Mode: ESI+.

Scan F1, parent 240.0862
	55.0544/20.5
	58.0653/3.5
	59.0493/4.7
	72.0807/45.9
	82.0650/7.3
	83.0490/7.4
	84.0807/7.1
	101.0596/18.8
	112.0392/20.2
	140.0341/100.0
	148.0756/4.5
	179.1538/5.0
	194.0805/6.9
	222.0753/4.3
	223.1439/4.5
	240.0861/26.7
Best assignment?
Ion C11H14NO5+, likely [M+H]+ of C11H13NO5; structure open. Estimated probability 0.83. Observed at 1.1 min.
Assigned peaks: 55.0544 C4H7+ (C7H7NO5 lost) | 59.0493 C3H7O+ (C8H7NO4 lost) | 72.0807 C4H10N+ (C7H4O5 lost) | 82.0650 C5H8N+ (C6H6O5 lost) | 83.0490 C5H7O+ (C6H7NO4 lost) | 84.0807 C5H10N+ (C6H4O5 lost) | 101.0596 C5H9O2+ (C6H5NO3 lost) | 112.0392 C5H6NO2+ (C6H8O3 lost) | 140.0341 C6H6NO3+ (C5H8O2 lost) | 148.0756 C9H10NO+ (C2H4O4 lost) | 194.0805 C10H12NO3+ (CH2O2 lost) | 222.0753 C11H12NO4+ (H2O lost) | 240.0861 precursor

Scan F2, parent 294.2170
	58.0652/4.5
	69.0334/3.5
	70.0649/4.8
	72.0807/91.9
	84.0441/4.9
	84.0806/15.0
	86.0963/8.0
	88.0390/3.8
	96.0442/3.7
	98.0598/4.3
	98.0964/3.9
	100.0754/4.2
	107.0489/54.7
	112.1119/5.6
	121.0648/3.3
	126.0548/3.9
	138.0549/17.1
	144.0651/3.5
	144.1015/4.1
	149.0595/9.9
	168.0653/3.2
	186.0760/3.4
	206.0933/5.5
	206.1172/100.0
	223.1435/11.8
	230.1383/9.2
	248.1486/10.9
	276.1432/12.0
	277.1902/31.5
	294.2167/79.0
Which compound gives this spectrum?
Composition C16H28N3O2+; not identified further. Estimated probability 0.99. Observed at 1.1 min.
Assigned peaks: 58.0652 C3H8N+ | 70.0649 C4H8N+ | 72.0807 C4H10N+ | 84.0441 C4H6NO+ | 84.0806 C5H10N+ | 86.0963 C5H12N+ | 98.0598 C5H8NO+ (C11H20N2O lost) | 100.0754 C5H10NO+ (C11H18N2O lost) | 107.0489 C7H7O+ (C9H21N3O lost) | 112.1119 C7H14N+ (C9H14N2O2 lost) | 138.0549 C7H8NO2+ (C9H20N2 lost) | 144.1015 C7H14NO2+ (C9H14N2 lost) | 149.0595 C9H9O2+ (C7H19N3 lost) | 206.1172 C12H16NO2+ (C4H12N2 lost) | 223.1435 C12H19N2O2+ (C4H9N lost) | 277.1902 C16H25N2O2+ (NH3 lost) | 294.2167 precursor

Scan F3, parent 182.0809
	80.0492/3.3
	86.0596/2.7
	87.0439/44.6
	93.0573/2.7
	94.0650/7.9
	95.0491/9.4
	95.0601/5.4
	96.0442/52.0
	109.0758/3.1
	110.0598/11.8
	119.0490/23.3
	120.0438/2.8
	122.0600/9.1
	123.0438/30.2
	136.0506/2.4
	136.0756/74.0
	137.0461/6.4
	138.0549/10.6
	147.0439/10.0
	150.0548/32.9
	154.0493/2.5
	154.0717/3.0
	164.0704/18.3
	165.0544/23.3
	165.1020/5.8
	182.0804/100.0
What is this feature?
Composition C9H12NO3+; not identified further. Estimated probability 1.00. Observed at 1.1 min.
Assigned peaks: 80.0492 C5H6N+ (C4H6O3 lost) | 87.0439 C4H7O2+ (C5H5NO lost) | 94.0650 C6H8N+ (C3H4O3 lost) | 95.0491 C6H7O+ (C3H5NO2 lost) | 96.0442 C5H6NO+ (C4H6O2 lost) | 110.0598 C6H8NO+ (C3H4O2 lost) | 119.0490 C8H7O+ (CH5NO2 lost) | 122.0600 C7H8NO+ (C2H4O2 lost) | 123.0438 C7H7O2+ (C2H5NO lost) | 136.0756 C8H10NO+ (CH2O2 lost) | 138.0549 C7H8NO2+ (C2H4O lost) | 147.0439 C9H7O2+ (H2O + NH3 lost) | 150.0548 C8H8NO2+ (CH4O lost) | 164.0704 C9H10NO2+ (H2O lost) | 165.0544 C9H9O3+ (NH3 lost) | 182.0804 precursor

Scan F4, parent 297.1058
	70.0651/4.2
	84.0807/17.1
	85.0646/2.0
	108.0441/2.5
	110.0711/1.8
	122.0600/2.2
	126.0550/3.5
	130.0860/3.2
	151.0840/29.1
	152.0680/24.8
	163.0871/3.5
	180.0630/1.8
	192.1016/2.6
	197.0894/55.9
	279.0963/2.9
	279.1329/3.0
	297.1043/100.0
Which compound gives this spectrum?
Ion C11H18N2NaO6+, likely [M+Na]+ of C11H18N2O6; structure open. Estimated probability 0.92. Observed at 1.1 min.
Assigned peaks: 70.0651 C4H8N+ | 84.0807 C5H10N+ | 108.0441 C6H6NO+ (C5H12NNaO5 lost) | 126.0550 C6H8NO2+ (C5H10NNaO4 lost) | 130.0860 C6H12NO2+ (C5H6NNaO4 lost) | 151.0840 C6H12N2NaO+ (C5H6O5 lost) | 152.0680 C6H11NNaO2+ (C5H7NO4 lost) | 163.0871 C9H11N2O+ (C2H7NaO5 lost) | 197.0894 C7H14N2NaO3+ (C4H4O3 lost) | 297.1043 precursor

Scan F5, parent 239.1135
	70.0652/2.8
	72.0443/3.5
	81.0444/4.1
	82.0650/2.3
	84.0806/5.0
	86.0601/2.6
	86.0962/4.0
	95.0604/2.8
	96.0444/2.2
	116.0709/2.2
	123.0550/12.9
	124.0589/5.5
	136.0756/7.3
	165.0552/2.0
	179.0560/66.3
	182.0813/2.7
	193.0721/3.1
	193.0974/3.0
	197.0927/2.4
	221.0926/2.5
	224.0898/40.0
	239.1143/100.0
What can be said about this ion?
Ion C10H15N4O3+, likely [M+H]+ of C10H14N4O3; structure open. Estimated probability 0.77. Observed at 1.1 min.
Assigned peaks: 70.0652 C4H8N+ (C6H7N3O3 lost) | 72.0443 C3H6NO+ (C7H9N3O2 lost) | 81.0444 C4H5N2+ (C6H10N2O3 lost) | 84.0806 C5H10N+ (C5H5N3O3 lost) | 86.0962 C5H12N+ (C5H3N3O3 lost) | 95.0604 C5H7N2+ (C5H8N2O3 lost) | 123.0550 C6H7N2O+ (C4H8N2O2 lost) | 136.0756 C8H10NO+ (C2H5N3O2 lost) | 179.0560 C7H7N4O2+ (C3H8O lost) | 182.0813 C9H12NO3+ (CH3N3 lost) | 193.0721 C8H9N4O2+ (C2H6O lost) | 224.0898 C9H12N4O3+• | 239.1143 precursor
Candidates for C10H14N4O3 [M+H]+, with the chance of each: CC1=Nc2c([nH]c(=O)[nH]c2=O)N(CCO)C1C 10% | something else 90%

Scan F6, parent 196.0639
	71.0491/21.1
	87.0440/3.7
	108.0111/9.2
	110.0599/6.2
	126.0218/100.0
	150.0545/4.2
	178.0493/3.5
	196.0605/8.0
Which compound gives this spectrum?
Ion C6H14NO4S+, likely [M+H]+ of C6H13NO4S; structure open. Estimated probability 0.96. Observed at 1.2 min.
Assigned peaks: 71.0491 C4H7O+ (C2H7NO3S lost) | 108.0111 C2H6NO2S+ (C4H8O2 lost) | 110.0599 C6H8NO+ (H6O3S lost) | 126.0218 C2H8NO3S+ (C4H6O lost)
Candidates for C6H13NO4S [M+H]+, with the chance of each: 2-(butanoylamino)ethanesulfonic acid, CCCC(=O)NCCS(=O)(=O)O (in silico) 21% | something else 79%

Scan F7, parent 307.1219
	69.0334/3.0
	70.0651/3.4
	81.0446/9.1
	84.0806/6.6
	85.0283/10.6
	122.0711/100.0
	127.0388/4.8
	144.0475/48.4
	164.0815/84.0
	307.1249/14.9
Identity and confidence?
Ion C14H19N4O2S+, likely [M]+ of C14H19N4O2S; structure open. Estimated probability 0.97. Observed at 1.2 min.
Assigned peaks: 81.0446 C4H5N2+ | 84.0806 C5H10N+ | 85.0283 C4H5O2+ | 122.0711 C6H8N3+ (C8H11NO2S lost) | 144.0475 C6H10NOS+ (C8H9N3O lost) | 164.0815 C8H10N3O+ (C6H9NOS lost) | 307.1249 precursor
Candidates for C14H19N4O2S [M]+, with the chance of each: CC(=O)Nc1nc(C)ncc1C[n+]1csc(CCO)c1C (in silico) 20% | CC(=O)OCCc1sc[n+](Cc2cnc(C)nc2N)c1C 9% | CC(=O)Nc1ccc(C[n+]2csc(CCO)c2C)c(N)n1 3% | something else 68%

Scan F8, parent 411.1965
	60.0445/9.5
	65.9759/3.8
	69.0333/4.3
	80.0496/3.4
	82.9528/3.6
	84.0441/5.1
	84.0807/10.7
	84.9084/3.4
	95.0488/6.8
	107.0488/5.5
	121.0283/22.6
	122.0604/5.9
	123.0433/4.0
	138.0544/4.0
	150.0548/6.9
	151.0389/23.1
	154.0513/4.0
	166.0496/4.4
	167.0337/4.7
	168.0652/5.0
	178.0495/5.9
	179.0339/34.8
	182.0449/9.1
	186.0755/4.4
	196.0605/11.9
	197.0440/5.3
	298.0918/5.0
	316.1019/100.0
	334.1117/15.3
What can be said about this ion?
Ion C16H31N2O10+, likely [M+NH4]+ of C16H27NO10; structure open. Likely class: Organooxygen compounds. Estimated probability 0.93. Observed at 1.2 min.
Assigned peaks: 60.0445 C2H6NO+ | 69.0333 C4H5O+ | 84.0441 C4H6NO+ | 84.0807 C5H10N+ | 95.0488 C6H7O+ | 107.0488 C7H7O+ | 121.0283 C7H5O2+ | 122.0604 C7H8NO+ | 138.0544 C7H8NO2+ | 150.0548 C8H8NO2+ | 151.0389 C8H7O3+ | 166.0496 C8H8NO3+ | 167.0337 C8H7O4+ | 168.0652 C8H10NO3+ | 178.0495 C9H8NO3+ | 179.0339 C9H7O4+ | 182.0449 C8H8NO4+ | 186.0755 C8H12NO4+ | 196.0605 C9H10NO4+ | 197.0440 C9H9O5+ | 298.0918 C13H16NO7+ (C3H15NO3 lost) | 316.1019 C13H18NO8+ (C3H13NO2 lost) | 334.1117 C13H20NO9+ (C3H11NO lost)

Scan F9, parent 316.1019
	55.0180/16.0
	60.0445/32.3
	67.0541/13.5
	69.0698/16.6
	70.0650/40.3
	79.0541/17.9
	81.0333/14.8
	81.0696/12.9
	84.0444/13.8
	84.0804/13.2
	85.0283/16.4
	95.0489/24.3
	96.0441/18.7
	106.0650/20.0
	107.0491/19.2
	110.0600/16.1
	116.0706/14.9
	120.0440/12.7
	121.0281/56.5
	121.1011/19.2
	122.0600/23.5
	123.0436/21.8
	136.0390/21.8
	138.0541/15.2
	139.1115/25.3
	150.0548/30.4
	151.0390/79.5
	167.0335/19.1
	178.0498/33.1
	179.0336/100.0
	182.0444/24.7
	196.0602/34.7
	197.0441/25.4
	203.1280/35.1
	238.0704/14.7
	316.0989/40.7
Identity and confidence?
Composition C13H18NO8+; not identified further. Estimated probability 0.99. Co-elutes with F8, which gives this ion as a fragment: possibly formed in the source. Observed at 1.3 min.
Assigned peaks: 55.0180 C3H3O+ | 60.0445 C2H6NO+ | 67.0541 C5H7+ | 69.0698 C5H9+ | 70.0650 C4H8N+ | 79.0541 C6H7+ | 81.0333 C5H5O+ | 81.0696 C6H9+ | 84.0444 C4H6NO+ | 84.0804 C5H10N+ | 85.0283 C4H5O2+ | 95.0489 C6H7O+ | 96.0441 C5H6NO+ | 106.0650 C7H8N+ | 107.0491 C7H7O+ | 110.0600 C6H8NO+ | 116.0706 C5H10NO2+ | 120.0440 C7H6NO+ (C6H12O7 lost) | 121.0281 C7H5O2+ (C6H13NO6 lost) | 121.1011 C9H13+ (C4H5NO8 lost) | 122.0600 C7H8NO+ (C6H10O7 lost) | 123.0436 C7H7O2+ (C6H11NO6 lost) | 136.0390 C7H6NO2+ (C6H12O6 lost) | 138.0541 C7H8NO2+ (C6H10O6 lost) | 139.1115 C9H15O+ (C4H3NO7 lost) | 150.0548 C8H8NO2+ (C5H10O6 lost) | 151.0390 C8H7O3+ (C5H11NO5 lost) | 167.0335 C8H7O4+ (C5H11NO4 lost) | 178.0498 C9H8NO3+ (C4H10O5 lost) | 179.0336 C9H7O4+ (C4H11NO4 lost) | 182.0444 C8H8NO4+ (C5H10O4 lost) | 196.0602 C9H10NO4+ (C4H8O4 lost) | 197.0441 C9H9O5+ (C4H9NO3 lost) | 238.0704 C11H12NO5+ (C2H6O3 lost) | 316.0989 precursor

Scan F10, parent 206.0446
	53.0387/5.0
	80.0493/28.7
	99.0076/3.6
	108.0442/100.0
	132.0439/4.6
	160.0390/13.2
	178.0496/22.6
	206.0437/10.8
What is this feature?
Composition C10H8NO4+; not identified further. Estimated probability 0.99. Observed at 1.9 min.
Assigned peaks: 53.0387 C4H5+ (C6H3NO4 lost) | 108.0442 C6H6NO+ (C4H2O3 lost) | 132.0439 C8H6NO+ (C2H2O3 lost) | 160.0390 C9H6NO2+ (CH2O2 lost) | 178.0496 C9H8NO3+ (CO lost) | 206.0437 precursor

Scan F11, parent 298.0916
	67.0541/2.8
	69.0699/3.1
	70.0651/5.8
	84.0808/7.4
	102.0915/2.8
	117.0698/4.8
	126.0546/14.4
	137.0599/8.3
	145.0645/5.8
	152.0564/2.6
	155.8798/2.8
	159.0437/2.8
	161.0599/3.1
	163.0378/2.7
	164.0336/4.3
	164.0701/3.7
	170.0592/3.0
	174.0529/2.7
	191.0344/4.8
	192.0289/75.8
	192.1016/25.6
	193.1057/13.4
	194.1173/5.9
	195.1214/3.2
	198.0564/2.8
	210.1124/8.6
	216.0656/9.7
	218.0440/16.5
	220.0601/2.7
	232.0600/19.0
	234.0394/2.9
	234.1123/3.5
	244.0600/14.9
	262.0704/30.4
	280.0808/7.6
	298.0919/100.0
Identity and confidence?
Ion formula probably C13H16NO7+. Estimated probability 0.80. Observed at 2.0 min.
Assigned peaks: 69.0699 C5H9+ | 70.0651 C4H8N+ | 84.0808 C5H10N+ | 117.0698 C9H9+ (C4H7NO7 lost) | 126.0546 C6H8NO2+ (C7H8O5 lost) | 137.0599 C8H9O2+ (C5H7NO5 lost) | 145.0645 C10H9O+ (C3H7NO6 lost) | 161.0599 C10H9O2+ (C3H7NO5 lost) | 164.0336 C8H6NO3+ (C5H10O4 lost) | 164.0701 C9H10NO2+ (C4H6O5 lost) | 170.0592 C11H8NO+ (C2H8O6 lost) | 191.0344 C10H7O4+ (C3H9NO3 lost) | 192.0289 C9H6NO4+ (C4H10O3 lost) | 192.1016 C11H14NO2+ (C2H2O5 lost) | 210.1124 C11H16NO3+ (C2O4 lost) | 216.0656 C12H10NO3+ (CH6O4 lost) | 218.0440 C11H8NO4+ (C2H8O3 lost) | 232.0600 C12H10NO4+ (CH6O3 lost) | 244.0600 C13H10NO4+ (3 H2O lost) | 262.0704 C13H12NO5+ (2 H2O lost) | 280.0808 C13H14NO6+ (H2O lost) | 298.0919 precursor

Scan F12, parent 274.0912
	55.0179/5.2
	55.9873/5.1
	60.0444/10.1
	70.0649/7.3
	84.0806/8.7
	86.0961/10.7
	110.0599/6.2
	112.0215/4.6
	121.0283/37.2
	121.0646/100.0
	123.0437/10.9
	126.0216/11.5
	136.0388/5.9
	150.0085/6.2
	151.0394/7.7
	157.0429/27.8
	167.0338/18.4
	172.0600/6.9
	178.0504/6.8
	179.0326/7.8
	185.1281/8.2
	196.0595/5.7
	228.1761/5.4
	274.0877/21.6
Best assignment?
Composition C11H16NO7+; not identified further. Estimated probability 0.91. Observed at 2.7 min.
Assigned peaks: 55.0179 C3H3O+ | 60.0444 C2H6NO+ | 70.0649 C4H8N+ | 84.0806 C5H10N+ (C6H6O7 lost) | 86.0961 C5H12N+ (C6H4O7 lost) | 110.0599 C6H8NO+ (C5H8O6 lost) | 121.0283 C7H5O2+ (C4H11NO5 lost) | 121.0646 C8H9O+ (C3H7NO6 lost) | 123.0437 C7H7O2+ (C4H9NO5 lost) | 136.0388 C7H6NO2+ (C4H10O5 lost) | 151.0394 C8H7O3+ (C3H9NO4 lost) | 167.0338 C8H7O4+ (C3H9NO3 lost) | 172.0600 C7H10NO4+ (C4H6O3 lost) | 178.0504 C9H8NO3+ (C2H8O4 lost) | 179.0326 C9H7O4+ (C2H9NO3 lost) | 196.0595 C9H10NO4+ (C2H6O3 lost)
Candidates, with the chance of each: 5-N-Acetyl-2-deoxy-2,3-didehydro-neuraminic acid, CC(=O)NC1C(O)C=C(C(=O)O)OC1C(O)C(O)CO as [M+H-H2O]+ 30% | CC1=NC2C(C=C(C(=O)O)OC2C(O)C(O)CO)O1 as [M+H]+ 6% | CC(=O)NC1C=C(C(=O)O)OC(C(O)C(O)CO)C1O as [M+H-H2O]+ 3% | CC(=O)NC1C(O)C=C(C(=O)O)OC1C(O)C=CO as [M+H]+ (in silico) 3% | CC(=O)NC1C2CC(O)(OC1C(O)C(O)CO)C(=O)O2 as [M+H-H2O]+ 3% | something else 55%

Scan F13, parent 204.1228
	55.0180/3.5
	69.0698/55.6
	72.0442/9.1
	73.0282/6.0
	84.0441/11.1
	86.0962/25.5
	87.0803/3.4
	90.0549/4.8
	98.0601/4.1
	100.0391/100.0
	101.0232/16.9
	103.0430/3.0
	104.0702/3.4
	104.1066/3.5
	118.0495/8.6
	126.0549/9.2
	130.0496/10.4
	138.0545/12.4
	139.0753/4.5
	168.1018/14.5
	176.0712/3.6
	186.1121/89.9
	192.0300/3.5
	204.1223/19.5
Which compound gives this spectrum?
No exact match. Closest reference: 2-(3-carboxypropanoylamino)-3-methylpentanoic acid, CCC(C)C(NC(=O)CCC(=O)O)C(=O)O ([M+H]+ 232.1179), shifted by -27.9949 (-CO). 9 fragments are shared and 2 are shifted. Ion C9H18NO4+, neutral C9H17NO4. The link is tentative. Observed at 2.7 min.
Assigned peaks: 55.0180 C3H3O+ (C6H15NO3 lost) | 69.0698 C5H9+ (C4H9NO4 lost) | 72.0442 C3H6NO+ (C6H12O3 lost) | 73.0282 C3H5O2+ (C6H13NO2 lost) | 84.0441 C4H6NO+ (C5H12O3 lost) | 86.0962 C5H12N+ (C4H6O4 lost) | 87.0803 C5H11O+ (C4H7NO3 lost) | 90.0549 C3H8NO2+ (C6H10O2 lost) | 98.0601 C5H8NO+ (C4H10O3 lost) | 100.0391 C4H6NO2+ (C5H12O2 lost) | 101.0232 C4H5O3+ (C5H13NO lost) | 104.1066 C5H14NO+ (C4H4O3 lost) | 118.0495 C4H8NO3+ (C5H10O lost) | 126.0549 C6H8NO2+ (C3H10O2 lost) | 168.1018 C9H14NO2+ (2 H2O lost) | 186.1121 C9H16NO3+ (H2O lost) | 204.1223 precursor

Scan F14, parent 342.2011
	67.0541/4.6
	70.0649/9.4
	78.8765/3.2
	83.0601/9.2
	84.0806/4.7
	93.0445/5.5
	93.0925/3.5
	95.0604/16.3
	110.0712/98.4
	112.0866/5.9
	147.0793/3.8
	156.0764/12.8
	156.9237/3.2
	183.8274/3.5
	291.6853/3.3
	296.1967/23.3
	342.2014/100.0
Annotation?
Ion C16H28N3O5+, likely [M+H]+ of C16H27N3O5; structure open. Estimated probability 0.88. Observed at 3.0 min.
Assigned peaks: 67.0541 C5H7+ | 70.0649 C4H8N+ | 83.0601 C4H7N2+ | 84.0806 C5H10N+ | 93.0445 C5H5N2+ | 95.0604 C5H7N2+ | 110.0712 C5H8N3+ | 112.0866 C5H10N3+ | 156.0764 C6H10N3O2+ (C10H18O3 lost) | 296.1967 C15H26N3O3+ (CH2O2 lost) | 342.2014 precursor
Candidates for C16H27N3O5 [M+H]+, with the chance of each: O=C(CC(O)CCCCCCCO)NC(Cc1cnc[nH]1)C(=O)O (in silico) 16% | something else 84%

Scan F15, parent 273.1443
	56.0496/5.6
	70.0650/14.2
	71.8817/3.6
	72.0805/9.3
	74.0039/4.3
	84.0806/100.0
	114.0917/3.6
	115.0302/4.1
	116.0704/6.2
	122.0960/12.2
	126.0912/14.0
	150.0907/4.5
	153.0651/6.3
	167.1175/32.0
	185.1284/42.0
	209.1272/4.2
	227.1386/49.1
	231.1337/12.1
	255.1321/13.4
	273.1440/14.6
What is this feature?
Ion C12H21N2O5+, likely [M+H]+ of C12H20N2O5; structure open. Estimated probability 0.89. Observed at 3.0 min.
Assigned peaks: 56.0496 C3H6N+ | 70.0650 C4H8N+ | 72.0805 C4H10N+ | 84.0806 C5H10N+ (C7H11NO5 lost) | 116.0704 C5H10NO2+ (C7H11NO3 lost) | 122.0960 C8H12N+ (C4H9NO5 lost) | 126.0912 C7H12NO+ (C5H9NO4 lost) | 150.0907 C9H12NO+ (C3H9NO4 lost) | 153.0651 C7H9N2O2+ (C5H12O3 lost) | 167.1175 C9H15N2O+ (C3H6O4 lost) | 185.1284 C9H17N2O2+ (C3H4O3 lost) | 209.1272 C11H17N2O2+ (CH2O2 + H2O lost) | 227.1386 C11H19N2O3+ (CH2O2 lost) | 231.1337 C10H19N2O4+ (C2H2O lost) | 273.1440 precursor
Candidates for C12H20N2O5 [M+H]+, with the chance of each: 2-acetamido-6-(4-hydroxy-2-oxopyrrolidin-1-yl)hexanoic acid, CC(=O)NC(CCCCN1CC(O)CC1=O)C(=O)O 50% | something else 50%

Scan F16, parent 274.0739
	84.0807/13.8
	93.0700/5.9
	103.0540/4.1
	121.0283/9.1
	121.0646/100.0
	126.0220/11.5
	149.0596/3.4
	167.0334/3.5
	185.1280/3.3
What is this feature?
Ion C11H16NO5S+, likely [M+H]+ of C11H15NO5S; structure open. Estimated probability 0.96. Observed at 3.0 min.
Assigned peaks: 84.0807 C5H10N+ (C6H6O5S lost) | 93.0700 C7H9+ (C4H7NO5S lost) | 103.0540 C8H7+ (C3H9NO5S lost) | 121.0283 C7H5O2+ (C4H11NO3S lost) | 121.0646 C8H9O+ (C3H7NO4S lost) | 126.0220 C2H8NO3S+ (C9H8O2 lost)
Candidates for C11H15NO5S [M+H]+, with the chance of each: O=C(CCc1cccc(O)c1)NCCS(=O)(=O)O (in silico) 19% | something else 81%

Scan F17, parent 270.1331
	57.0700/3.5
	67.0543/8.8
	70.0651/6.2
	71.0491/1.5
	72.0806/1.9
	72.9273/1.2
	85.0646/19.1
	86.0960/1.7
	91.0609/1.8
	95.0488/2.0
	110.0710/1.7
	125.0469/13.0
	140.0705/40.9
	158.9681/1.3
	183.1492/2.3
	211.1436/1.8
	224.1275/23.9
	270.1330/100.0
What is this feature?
Ion C13H20NO5+, likely [M+H]+ of C13H19NO5; structure open. Estimated probability 0.93. Observed at 3.1 min.
Assigned peaks: 57.0700 C4H9+ | 67.0543 C5H7+ | 70.0651 C4H8N+ | 72.0806 C4H10N+ (C9H10O5 lost) | 85.0646 C5H9O+ (C8H11NO4 lost) | 86.0960 C5H12N+ (C8H8O5 lost) | 95.0488 C6H7O+ (C7H13NO4 lost) | 125.0469 C6H7NO2+• | 140.0705 C7H10NO2+ (C6H10O3 lost) | 224.1275 C12H18NO3+ (CH2O2 lost) | 270.1330 precursor

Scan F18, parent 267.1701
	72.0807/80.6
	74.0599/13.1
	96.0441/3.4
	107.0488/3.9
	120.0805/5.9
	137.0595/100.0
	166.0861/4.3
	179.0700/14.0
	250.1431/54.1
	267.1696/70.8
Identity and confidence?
Composition C14H23N2O3+; not identified further. Estimated probability 1.00. Observed at 3.1 min.
Assigned peaks: 72.0807 C4H10N+ (C10H13NO3 lost) | 74.0599 C3H8NO+ (C11H15NO2 lost) | 120.0805 C8H10N+ (C6H13NO3 lost) | 137.0595 C8H9O2+ (C6H14N2O lost) | 166.0861 C9H12NO2+ (C5H11NO lost) | 179.0700 C10H11O3+ (C4H12N2 lost) | 250.1431 C14H20NO3+ (NH3 lost) | 267.1696 precursor

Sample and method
Source: Mus musculus
Acquired on: Q Exactive
Run details: extract: 70% methanol; material: feces
Study: BAAT knockout mouse metabolome
Repository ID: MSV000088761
